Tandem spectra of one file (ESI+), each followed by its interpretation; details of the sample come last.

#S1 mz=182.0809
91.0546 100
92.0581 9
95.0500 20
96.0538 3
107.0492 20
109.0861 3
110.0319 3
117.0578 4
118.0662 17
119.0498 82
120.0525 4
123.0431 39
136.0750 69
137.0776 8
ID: [M+H]+, C9H11NO3, OC(=O)C(N)Cc1ccc(O)cc1, Tyrosine [level 2] The isomer 3-Hydroxyphenylalanine (NC(Cc1cccc(O)c1)C(=O)O) fits about as well. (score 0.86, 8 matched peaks). It comes off at 19 s.
Annotated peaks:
- 136.0750 C8H10NO+ (loss of CH2O2)
- 123.0431 C7H7O2+ (loss of C2H5NO)
- 119.0498 C8H7O+ (loss of CH5NO2)
- 91.0546 C7H7+ (loss of C2H5NO3)

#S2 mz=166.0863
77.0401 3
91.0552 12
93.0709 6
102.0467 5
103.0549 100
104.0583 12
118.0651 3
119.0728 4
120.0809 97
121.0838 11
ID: Putatively Phenylalanine (C9H11NO2, [M+H]+): NC(Cc1ccccc1)C(=O)O. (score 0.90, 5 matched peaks). It comes off at 28 s.
Annotated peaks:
- 120.0809 C8H10N+ phenylalanine immonium
- 103.0549 C8H7+ (loss of CH5NO2)

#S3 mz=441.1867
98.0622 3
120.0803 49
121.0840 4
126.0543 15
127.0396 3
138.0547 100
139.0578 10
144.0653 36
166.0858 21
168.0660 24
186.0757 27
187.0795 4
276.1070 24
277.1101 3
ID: Likely formula C20H28N2O9 ([M+H]+, ion C20H29N2O9+). It comes off at 29 s.
Annotated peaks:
- 276.1070 C11H18NO7+ (loss of C9H11NO2)
- 186.0757 C8H12NO4+
- 168.0660 C8H10NO3+
- 166.0858 C9H12NO2+
- 144.0653 C6H10NO3+
- 138.0547 C7H8NO2+
- 126.0543 C6H8NO2+
- 120.0803 C8H10N+

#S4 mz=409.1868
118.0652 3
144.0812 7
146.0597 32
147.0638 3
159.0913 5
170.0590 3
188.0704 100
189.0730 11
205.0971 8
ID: The ion is C22H25N4O4+. It comes off at 51 s.
Annotated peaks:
- 205.0971 C11H13N2O2+
- 188.0704 C11H10NO2+
- 159.0913 C10H11N2+
- 146.0597 C9H8NO+
- 144.0812 C10H10N+
Candidates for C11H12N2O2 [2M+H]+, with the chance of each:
- Tryptophan, NC(Cc1c[nH]c2ccccc12)C(=O)O (0.30)
- not listed (0.70)

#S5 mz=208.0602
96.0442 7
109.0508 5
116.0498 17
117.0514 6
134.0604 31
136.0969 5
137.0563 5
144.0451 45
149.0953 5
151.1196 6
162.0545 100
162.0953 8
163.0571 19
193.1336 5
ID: The ion is C10H10NO4+. This ion alone may not settle the call. It comes off at 80 s.
Annotated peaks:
- 162.0545 C9H8NO2+ (loss of CH2O2)
- 144.0451 C9H6NO+ (loss of CH2O2 + H2O)
- 134.0604 C8H8NO+ (loss of C2H2O3)
- 116.0498 C8H6N+ (loss of C2H4O4)
- 96.0442 C5H6NO+ (loss of C5H4O3)

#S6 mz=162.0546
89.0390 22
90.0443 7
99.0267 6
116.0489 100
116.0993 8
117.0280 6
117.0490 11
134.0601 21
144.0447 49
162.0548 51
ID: Likely formula C9H7NO2 ([M+H]+, ion C9H8NO2+). It comes off at 150 s.
Annotated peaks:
- 162.0548 C9H8NO2+ precursor
- 144.0447 C9H6NO+ (loss of H2O)
- 134.0601 C8H8NO+ (loss of CO)
- 116.0489 C8H6N+ (loss of CH2O2)
- 89.0390 C7H5+ (loss of C2H3NO2)

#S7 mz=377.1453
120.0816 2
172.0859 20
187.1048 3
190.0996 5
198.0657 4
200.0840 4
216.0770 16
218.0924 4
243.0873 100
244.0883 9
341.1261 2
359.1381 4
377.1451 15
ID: Riboflavin, Cc1cc2nc3c(=O)[nH]c(=O)nc-3n(CC(O)C(O)C(O)CO)c2cc1C; C17H20N4O6, [M+H]+. No standard was run. Likely class: Pteridines and derivatives. It comes off at 167 s.
Annotated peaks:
- 377.1451 C17H21N4O6+ precursor
- 243.0873 C12H11N4O2+ (piece *n1c2nc(=O)[nH]c(=O)c-2nc2cc(C)c(C)cc21)
- 216.0770 C11H10N3O2+ (loss of C6H11NO4)
- 198.0657 C11H8N3O+ (loss of C6H13NO5)
- 172.0859 C10H10N3+
Candidates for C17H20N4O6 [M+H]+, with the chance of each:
- Riboflavin, Cc1cc2nc3c(=O)[nH]c(=O)nc-3n(CC(O)C(O)C(O)CO)c2cc1C (0.93)
- not listed (0.07)

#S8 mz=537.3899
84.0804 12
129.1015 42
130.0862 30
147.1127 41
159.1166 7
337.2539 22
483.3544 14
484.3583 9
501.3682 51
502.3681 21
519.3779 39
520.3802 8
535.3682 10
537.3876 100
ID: Likely formula C30H52N2O6 ([M+H]+, ion C30H53N2O6+). It comes off at 236 s.
Annotated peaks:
- 537.3876 C30H53N2O6+ precursor
- 519.3779 C30H51N2O5+ (loss of H2O)
- 501.3682 C30H49N2O4+ (loss of 2 H2O)
- 483.3544 C27H49NO6+•
- 159.1166 C12H15+
- 147.1127 C6H15N2O2+
- 130.0862 C6H12NO2+
- 129.1015 C6H13N2O+
- 84.0804 C5H10N+

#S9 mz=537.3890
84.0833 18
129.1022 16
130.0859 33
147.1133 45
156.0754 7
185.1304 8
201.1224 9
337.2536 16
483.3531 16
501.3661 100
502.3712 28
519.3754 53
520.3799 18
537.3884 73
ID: Likely formula C30H52N2O6 ([M+H]+, ion C30H53N2O6+). Likely class: Steroids and steroid derivatives. It comes off at 240 s.
Annotated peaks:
- 537.3884 C30H53N2O6+ precursor
- 501.3661 C30H49N2O4+ (loss of 2 H2O)
- 483.3531 C27H49NO6+•
- 201.1224 C9H17N2O3+
- 147.1133 C6H15N2O2+
- 130.0859 C6H12NO2+
- 129.1022 C6H13N2O+

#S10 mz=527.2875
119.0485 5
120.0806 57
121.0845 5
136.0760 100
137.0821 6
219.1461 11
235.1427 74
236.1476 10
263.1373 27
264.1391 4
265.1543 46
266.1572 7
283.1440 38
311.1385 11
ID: Likely formula C28H38N4O6 ([M+H]+, ion C28H39N4O6+). It comes off at 244 s.
Annotated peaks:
- 311.1385 C18H19N2O3+
- 283.1440 C17H19N2O2+
- 265.1543 C14H21N2O3+
- 235.1427 C13H19N2O2+
- 136.0760 C8H10NO+
- 120.0806 C8H10N+
- 119.0485 C8H7O+
Candidates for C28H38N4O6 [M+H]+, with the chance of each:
- CC(C)C(N)C(=O)NC(Cc1ccc(O)cc1)C(=O)NC(Cc1ccccc1)C(=O)NC(C(=O)O)C(C)C (in silico) (0.19)
- not listed (0.81)

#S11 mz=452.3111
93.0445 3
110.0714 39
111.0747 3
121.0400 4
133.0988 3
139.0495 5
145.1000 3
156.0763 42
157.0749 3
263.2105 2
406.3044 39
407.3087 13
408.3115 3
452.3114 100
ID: Likely formula C24H41N3O5 ([M+H]+, ion C24H42N3O5+). It comes off at 265 s.
Annotated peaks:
- 452.3114 C24H42N3O5+ precursor
- 406.3044 C23H40N3O3+ (loss of CH2O2)
- 263.2105 C16H27N2O+ (loss of C8H15NO4)
- 157.0749 C10H9N2+
- 156.0763 C6H10N3O2+
- 145.1000 C11H13+
- 139.0495 C6H7N2O2+
- 121.0400 C6H5N2O+
- 110.0714 C5H8N3+
- 93.0445 C5H5N2+
Candidates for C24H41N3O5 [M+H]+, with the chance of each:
- O=C(O)CCCCCCCCCCCCCCCCC(=O)NC(Cc1cnc[nH]1)C(=O)O (in silico) (0.12)
- O=C(CCCCCCCC1OC1CCCCCCCCO)NC(Cc1cnc[nH]1)C(=O)O (in silico) (0.04)
- not listed (0.84)

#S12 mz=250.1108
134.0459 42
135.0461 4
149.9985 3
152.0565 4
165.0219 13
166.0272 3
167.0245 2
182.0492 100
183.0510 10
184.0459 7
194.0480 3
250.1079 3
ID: Likely formula C11H15N5S ([M+H]+, ion C11H16N5S+). It comes off at 266 s.
Annotated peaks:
- 182.0492 C6H8N5S+ (loss of C5H8)
- 165.0219 C6H5N4S+ (loss of C5H11N)
- 134.0459 C5H4N5+ (loss of C6H12S)
Candidates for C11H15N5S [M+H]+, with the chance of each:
- N-(3-methylbut-2-enyl)-2-methylsulfanyl-7H-purin-6-amine, CSc1nc(NCC=C(C)C)c2[nH]cnc2n1 (0.34)
- not listed (0.66)

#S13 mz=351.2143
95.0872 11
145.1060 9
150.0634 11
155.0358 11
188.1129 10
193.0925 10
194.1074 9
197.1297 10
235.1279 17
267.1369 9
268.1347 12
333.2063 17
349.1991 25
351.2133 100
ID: Unassigned. It comes off at 271 s.

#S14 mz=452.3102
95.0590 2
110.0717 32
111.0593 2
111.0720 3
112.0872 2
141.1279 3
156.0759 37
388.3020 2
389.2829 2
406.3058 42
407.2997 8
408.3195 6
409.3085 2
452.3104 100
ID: Likely formula C24H41N3O5 ([M+H]+, ion C24H42N3O5+). It comes off at 275 s.
Annotated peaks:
- 452.3104 C24H42N3O5+ precursor
- 408.3195 C23H42N3O3+ (loss of CO2)
- 406.3058 C23H40N3O3+ (loss of CH2O2)
- 156.0759 C6H10N3O2+
- 141.1279 C9H17O+
- 112.0872 C5H10N3+
- 110.0717 C5H8N3+
Candidates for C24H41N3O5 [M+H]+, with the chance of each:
- O=C(O)CCCCCCCCCCCCCCCCC(=O)NC(Cc1cnc[nH]1)C(=O)O (in silico) (0.12)
- O=C(CCCCCCCC1OC1CCCCCCCCO)NC(Cc1cnc[nH]1)C(=O)O (in silico) (0.04)
- not listed (0.84)

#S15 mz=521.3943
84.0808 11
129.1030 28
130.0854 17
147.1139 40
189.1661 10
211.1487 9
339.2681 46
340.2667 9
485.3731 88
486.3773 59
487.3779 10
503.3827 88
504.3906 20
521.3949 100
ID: [M+H]+ of C30H52N2O5: Lys-DCA, CC(CCC(=O)NC(CCCCN)C(=O)O)C1CCC2C3CCC4CC(O)CCC4(C)C3CC(O)C12C, or an isomer much like it. It comes off at 286 s.
Annotated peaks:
- 521.3949 C30H53N2O5+ precursor
- 504.3906 C30H52N2O4+•
- 503.3827 C30H51N2O4+ (loss of H2O)
- 485.3731 C30H49N2O3+ (loss of 2 H2O)
- 130.0854 C6H12NO2+
- 84.0808 C5H10N+
Candidates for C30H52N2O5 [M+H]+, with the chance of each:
- Lys-DCA, CC(CCC(=O)NC(CCCCN)C(=O)O)C1CCC2C3CCC4CC(O)CCC4(C)C3CC(O)C12C (0.15)
- CC(CCC(=O)NCCCCC(N)C(=O)O)C1CCC2C3CCC4CC(O)CCC4(C)C3CC(O)C12C (0.03)
- not listed (0.82)

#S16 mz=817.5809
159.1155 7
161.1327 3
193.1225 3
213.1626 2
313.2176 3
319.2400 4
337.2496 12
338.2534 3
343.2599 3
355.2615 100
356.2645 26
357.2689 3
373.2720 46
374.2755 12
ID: The ion is C48H81O10+. Likely class: Steroids and steroid derivatives. It comes off at 289 s.
Annotated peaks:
- 373.2720 C24H37O3+
- 355.2615 C24H35O2+
- 159.1155 C12H15+
Candidates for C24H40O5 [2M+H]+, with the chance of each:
- cholic acid, CC(CCC(=O)O)C1CCC2C3C(O)CC4CC(O)CCC4(C)C3CC(O)C12C (0.30)
- not listed (0.70)

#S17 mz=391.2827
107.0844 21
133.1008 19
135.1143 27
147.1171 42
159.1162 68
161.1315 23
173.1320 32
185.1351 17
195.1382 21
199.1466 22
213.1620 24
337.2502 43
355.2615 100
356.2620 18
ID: Likely formula C24H38O4 ([M+H]+, ion C24H39O4+). It comes off at 290 s.
Annotated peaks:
- 355.2615 C24H35O2+ (loss of 2 H2O)
- 195.1382 C12H19O2+ (loss of C12H20O2)
- 173.1320 C13H17+
- 161.1315 C12H17+
- 159.1162 C12H15+
- 147.1171 C11H15+
- 133.1008 C10H13+
- 107.0844 C8H11+
Candidates, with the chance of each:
- CC(CCC(=O)O)C1CCC2C3CC(=O)C4CC(O)CCC4(C)C3CCC12C as [M+H]+ (0.16)
- 3beta,7beta-Dihydroxychol-5-en-24-oic Acid, CC(CCC(=O)O)C1CCC2C3C(O)C=C4CC(O)CCC4(C)C3CCC12C as [M+H]+ (0.06)
- Muricholic acid, CC(CCC(=O)O)C1CCC2C3C(O)C(O)C4CC(O)CCC4(C)C3CCC12C as [M+H-H2O]+ (0.04)
- 12alpha-hydroxy-3-oxo-5beta-cholan-24-oate, CC(CCC(=O)O)C1CCC2C3CCC4CC(=O)CCC4(C)C3CC(O)C12C as [M+H]+ (0.04)
- not listed (0.70)

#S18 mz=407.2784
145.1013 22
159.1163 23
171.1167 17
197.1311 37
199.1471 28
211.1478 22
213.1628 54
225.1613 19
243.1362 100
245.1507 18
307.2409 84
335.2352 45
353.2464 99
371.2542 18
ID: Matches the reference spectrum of 3-alpha-7-beta-12-keto. Formula C24H38O5, ion [M+H]+, structure CC(CCC(=O)O)C1CCC2C3C(O)CC4CC(O)CCC4(C)C3CC(=O)C12C. It comes off at 294 s.
Annotated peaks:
- 353.2464 C24H33O2+ (loss of 3 H2O)
- 335.2352 C24H31O+ (loss of H8O4)
- 307.2409 C23H31+ (loss of CH8O5)
- 213.1628 C16H21+ (loss of C8H18O5)
- 211.1478 C16H19+ (loss of C8H20O5)
- 199.1471 C15H19+
- 197.1311 C15H17+
- 171.1167 C13H15+
- 159.1163 C12H15+
- 145.1013 C11H13+

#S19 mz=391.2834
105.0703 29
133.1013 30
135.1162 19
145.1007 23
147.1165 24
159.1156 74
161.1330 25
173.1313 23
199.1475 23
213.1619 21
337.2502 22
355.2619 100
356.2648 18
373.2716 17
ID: Likely formula C24H38O4 ([M+H]+, ion C24H39O4+). It comes off at 299 s.
Annotated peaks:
- 373.2716 C24H37O3+ (loss of H2O)
- 355.2619 C24H35O2+ (loss of 2 H2O)
- 199.1475 C15H19+ (loss of C9H20O4)
- 173.1313 C13H17+
- 161.1330 C12H17+
- 159.1156 C12H15+
- 147.1165 C11H15+
- 145.1007 C11H13+
- 135.1162 C10H15+
- 133.1013 C10H13+
- 105.0703 C8H9+
Candidates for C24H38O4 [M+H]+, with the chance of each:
- CC(CCC(=O)O)C1CCC2C3CC(=O)C4CC(O)CCC4(C)C3CCC12C (0.09)
- 3beta,7beta-Dihydroxychol-5-en-24-oic Acid, CC(CCC(=O)O)C1CCC2C3C(O)C=C4CC(O)CCC4(C)C3CCC12C (0.05)
- not listed (0.86)

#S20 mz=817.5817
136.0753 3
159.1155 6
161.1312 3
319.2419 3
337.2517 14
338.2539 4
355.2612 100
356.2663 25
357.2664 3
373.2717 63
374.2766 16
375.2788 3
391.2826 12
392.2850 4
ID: The ion is C48H81O10+. It comes off at 299 s.
Annotated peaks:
- 391.2826 C24H39O4+
- 373.2717 C24H37O3+
- 355.2612 C24H35O2+
- 337.2517 C24H33O+
- 159.1155 C12H15+
Candidates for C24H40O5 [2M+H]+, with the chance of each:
- cholic acid, CC(CCC(=O)O)C1CCC2C3C(O)CC4CC(O)CCC4(C)C3CC(O)C12C (0.30)
- not listed (0.70)

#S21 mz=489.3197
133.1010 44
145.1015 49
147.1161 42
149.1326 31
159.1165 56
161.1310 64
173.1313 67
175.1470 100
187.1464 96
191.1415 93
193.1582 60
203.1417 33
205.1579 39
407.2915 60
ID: Likely formula C29H44O6 ([M+H]+, ion C29H45O6+). It comes off at 300 s.
Annotated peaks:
- 205.1579 C14H21O+
- 203.1417 C14H19O+
- 193.1582 C13H21O+
- 175.1470 C13H19+
- 173.1313 C13H17+
- 159.1165 C12H15+
- 149.1326 C11H17+
- 147.1161 C11H15+
- 145.1015 C11H13+
- 133.1010 C10H13+
Candidates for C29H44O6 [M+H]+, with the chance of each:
- CC1(C)CCC2(C(=O)O)CCC3=C(CCC4C3(C)CCC3C4(C)CC(O)C(O)C3(C)C(=O)O)C2C1 (0.15)
- not listed (0.85)

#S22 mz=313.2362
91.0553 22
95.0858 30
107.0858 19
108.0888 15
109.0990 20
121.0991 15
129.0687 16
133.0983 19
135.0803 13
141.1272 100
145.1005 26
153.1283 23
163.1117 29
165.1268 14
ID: The ion is C18H33O4+. It comes off at 304 s.
Annotated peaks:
- 165.1268 C11H17O+ (loss of C7H16O3)
- 163.1117 C11H15O+ (loss of C7H18O3)
- 145.1005 C11H13+ (loss of C7H20O4)
- 141.1272 C9H17O+ (loss of C9H16O3)
- 135.0803 C9H11O+ (loss of C9H22O3)
- 129.0687 C10H9+ (loss of C8H24O4)
- 107.0858 C8H11+
- 95.0858 C7H11+

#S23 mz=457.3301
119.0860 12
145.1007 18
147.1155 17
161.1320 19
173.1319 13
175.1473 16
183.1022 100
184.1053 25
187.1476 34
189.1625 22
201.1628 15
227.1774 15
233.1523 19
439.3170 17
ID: The ion is C29H45O4+. It comes off at 318 s.
Annotated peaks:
- 233.1523 C15H21O2+
- 201.1628 C15H21+
- 189.1625 C14H21+
- 187.1476 C14H19+
- 183.1022 C10H15O3+
- 175.1473 C13H19+
- 173.1319 C13H17+
- 161.1320 C12H17+
- 145.1007 C11H13+
- 119.0860 C9H11+
Candidates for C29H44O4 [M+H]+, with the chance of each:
- 30-Norhederagenin, C=C1CCC2(C(=O)O)CCC3(C)C(=CCC4C5(C)CCC(O)C(C)(CO)C5CCC43C)C2C1 (0.18)
- not listed (0.82)

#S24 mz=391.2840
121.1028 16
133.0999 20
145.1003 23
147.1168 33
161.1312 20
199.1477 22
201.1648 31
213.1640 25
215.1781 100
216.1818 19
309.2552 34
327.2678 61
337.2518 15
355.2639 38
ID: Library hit: 12-Ketolithocholic acid; C24H38O4; [M+H]+; CC(CCC(=O)O)C1CCC2C3CCC4CC(O)CCC4(C)C3CC(=O)C12C. It comes off at 325 s.
Annotated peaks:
- 337.2518 C24H33O+ (loss of 3 H2O)
- 327.2678 C23H35O+ (loss of CH2O2 + H2O)
- 215.1781 C16H23+ (loss of C8H16O4)
- 213.1640 C16H21+ (loss of C8H18O4)
- 199.1477 C15H19+ (loss of C9H20O4)
- 161.1312 C12H17+
- 147.1168 C11H15+
- 145.1003 C11H13+
- 133.0999 C10H13+

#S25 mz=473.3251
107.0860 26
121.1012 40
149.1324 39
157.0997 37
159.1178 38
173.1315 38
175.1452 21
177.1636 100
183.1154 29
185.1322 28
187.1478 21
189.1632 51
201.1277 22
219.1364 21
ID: Likely formula C29H44O5 ([M+H]+, ion C29H45O5+). It comes off at 335 s.
Annotated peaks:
- 201.1277 C14H17O+
- 189.1632 C14H21+
- 187.1478 C14H19+
- 185.1322 C14H17+
- 183.1154 C14H15+
- 177.1636 C13H21+
- 173.1315 C13H17+
- 149.1324 C11H17+
- 121.1012 C9H13+
- 107.0860 C8H11+

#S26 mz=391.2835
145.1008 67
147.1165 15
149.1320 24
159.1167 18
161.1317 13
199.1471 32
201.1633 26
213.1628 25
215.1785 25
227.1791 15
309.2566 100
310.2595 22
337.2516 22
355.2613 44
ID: Level 2: 12-Ketolithocholic acid | C24H38O4 | [M+H]+ | CC(CCC(=O)O)C1CCC2C3CCC4CC(O)CCC4(C)C3CC(=O)C12C. It comes off at 339 s.
Annotated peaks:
- 355.2613 C24H35O2+ (loss of 2 H2O)
- 337.2516 C24H33O+ (loss of 3 H2O)
- 309.2566 C23H33+ (loss of CH6O4)
- 227.1791 C17H23+ (loss of C7H16O4)
- 215.1785 C16H23+ (loss of C8H16O4)
- 213.1628 C16H21+ (loss of C8H18O4)
- 201.1633 C15H21+ (loss of C9H18O4)
- 199.1471 C15H19+ (loss of C9H20O4)
- 161.1317 C12H17+
- 159.1167 C12H15+
- 149.1320 C11H17+
- 147.1165 C11H15+
- 145.1008 C11H13+

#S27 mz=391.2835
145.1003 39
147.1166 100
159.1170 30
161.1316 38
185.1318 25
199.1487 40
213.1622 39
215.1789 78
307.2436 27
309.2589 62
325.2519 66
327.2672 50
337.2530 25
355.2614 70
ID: [M+H]+ of C24H38O4. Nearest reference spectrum 12-Ketolithocholic acid, C1(O)CCC2(C)C(CCC3C2CC(=O)C2(C)C(C(C)CCC(=O)O)CCC32)C1; the fit is partial, so an isomer is as likely. It comes off at 342 s.
Annotated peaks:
- 355.2614 C24H35O2+ (loss of 2 H2O)
- 337.2530 C24H33O+ (loss of 3 H2O)
- 327.2672 C23H35O+ (loss of CH2O2 + H2O)
- 215.1789 C16H23+ (loss of C8H16O4)
- 185.1318 C14H17+
- 161.1316 C12H17+
- 159.1170 C12H15+
- 147.1166 C11H15+
- 145.1003 C11H13+

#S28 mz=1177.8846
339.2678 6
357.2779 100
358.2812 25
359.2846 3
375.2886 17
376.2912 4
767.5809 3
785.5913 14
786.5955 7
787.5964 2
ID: Unassigned. It comes off at 358 s.

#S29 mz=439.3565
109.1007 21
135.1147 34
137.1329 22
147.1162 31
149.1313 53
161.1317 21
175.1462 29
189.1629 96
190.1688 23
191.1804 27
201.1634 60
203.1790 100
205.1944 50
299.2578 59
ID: The ion is C30H47O2+. It comes off at 363 s.
Annotated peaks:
- 205.1944 C15H25+
- 203.1790 C15H23+
- 201.1634 C15H21+
- 189.1629 C14H21+
- 161.1317 C12H17+
- 149.1313 C11H17+
- 147.1162 C11H15+
- 137.1329 C10H17+
- 109.1007 C8H13+

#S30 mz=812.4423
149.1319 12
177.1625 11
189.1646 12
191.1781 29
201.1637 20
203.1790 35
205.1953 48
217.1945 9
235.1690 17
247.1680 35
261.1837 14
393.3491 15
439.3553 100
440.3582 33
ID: Likely formula C41H62O15 ([M+NH4]+, ion C41H66NO15+). Likely class: Prenol lipids. It comes off at 363 s.
Annotated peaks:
- 439.3553 C30H47O2+
- 393.3491 C29H45+
- 261.1837 C17H25O2+
- 247.1680 C16H23O2+
- 235.1690 C15H23O2+
- 217.1945 C16H25+
- 205.1953 C15H25+
- 203.1790 C15H23+
- 201.1637 C15H21+
- 191.1781 C14H23+
- 177.1625 C13H21+
- 149.1319 C11H17+
Candidates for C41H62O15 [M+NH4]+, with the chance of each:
- Betavulgaroside IV, CC1(C)CCC2(C(=O)O)CCC3(C)C(=CCC4C5(C)CCC(OC6OC(C(=O)O)C(O)C(OC(OCC(=O)O)C(O)C(=O)O)C6O)C(C)(C)C5CCC43C)C2C1 (0.48)
- CC1C(OC2OC(C(=O)O)C(O)C(O)C2OC2OC(C(=O)O)C(O)C(O)C2O)CCC2(C)C1CCC1(C)C2CC=C2C3CC(C)(C(=O)O)CCC3(C)CCC21C (0.09)
- not listed (0.43)

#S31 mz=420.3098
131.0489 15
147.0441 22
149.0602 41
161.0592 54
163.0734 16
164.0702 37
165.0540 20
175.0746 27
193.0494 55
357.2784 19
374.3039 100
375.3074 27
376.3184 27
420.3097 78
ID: Likely formula C25H41NO4 ([M+H]+, ion C25H42NO4+). It comes off at 386 s.
Annotated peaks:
- 420.3097 C25H42NO4+ precursor
- 374.3039 C24H40NO2+ (loss of CH2O2)
- 357.2784 C24H37O2+ (loss of CH5NO2)
- 193.0494 C10H9O4+
- 175.0746 C11H11O2+
- 165.0540 C9H9O3+
- 164.0702 C9H10NO2+
- 161.0592 C10H9O2+
- 149.0602 C9H9O2+
- 147.0441 C9H7O2+
- 131.0489 C9H7O+
Candidates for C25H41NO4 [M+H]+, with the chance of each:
- CCCCCCCCCCCCCCCC1NC(C(=O)O)Cc2cc(O)c(O)cc21 (in silico) (0.16)
- not listed (0.84)

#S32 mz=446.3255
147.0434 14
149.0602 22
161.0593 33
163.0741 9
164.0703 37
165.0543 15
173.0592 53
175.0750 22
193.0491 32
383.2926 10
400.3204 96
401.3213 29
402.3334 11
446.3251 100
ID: The ion is C27H44NO4+. It comes off at 394 s.
Annotated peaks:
- 446.3251 C27H44NO4+ precursor
- 400.3204 C26H42NO2+ (loss of CH2O2)
- 383.2926 C26H39O2+ (loss of CH5NO2)
- 193.0491 C10H9O4+
- 175.0750 C11H11O2+
- 173.0592 C11H9O2+
- 165.0543 C9H9O3+
- 164.0703 C9H10NO2+
- 163.0741 C10H11O2+
- 161.0593 C10H9O2+
- 149.0602 C9H9O2+
- 147.0434 C9H7O2+

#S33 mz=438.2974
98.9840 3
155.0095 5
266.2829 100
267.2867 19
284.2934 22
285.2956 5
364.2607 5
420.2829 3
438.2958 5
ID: Lipid LPE O-16:1 (C21H44NO6P, [M+H]+), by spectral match. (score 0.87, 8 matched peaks). It comes off at 397 s.
Annotated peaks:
- 438.2958 C21H45NO6P+ precursor
- 364.2607 C18H39NO4P+ (loss of C3H6O2)
- 284.2934 C18H38NO+ (loss of C3H7O5P)
- 266.2829 C18H36N+ (loss of C3H9O6P)
- 155.0095 C3H8O5P+
- 98.9840 H4O4P+

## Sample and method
Organism: Mus musculus
Instrument: impact
Study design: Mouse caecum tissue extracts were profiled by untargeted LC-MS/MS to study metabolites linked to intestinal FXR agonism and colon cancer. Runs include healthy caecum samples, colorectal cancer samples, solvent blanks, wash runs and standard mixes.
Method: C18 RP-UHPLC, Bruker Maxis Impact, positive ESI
Material: caecum tissue
Extract: methanol-water (1:1)
Health: healthy
Title: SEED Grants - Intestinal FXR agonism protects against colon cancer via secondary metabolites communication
Tags: SEED Grants, Mouse, GNPS, Metabolomics
Accession: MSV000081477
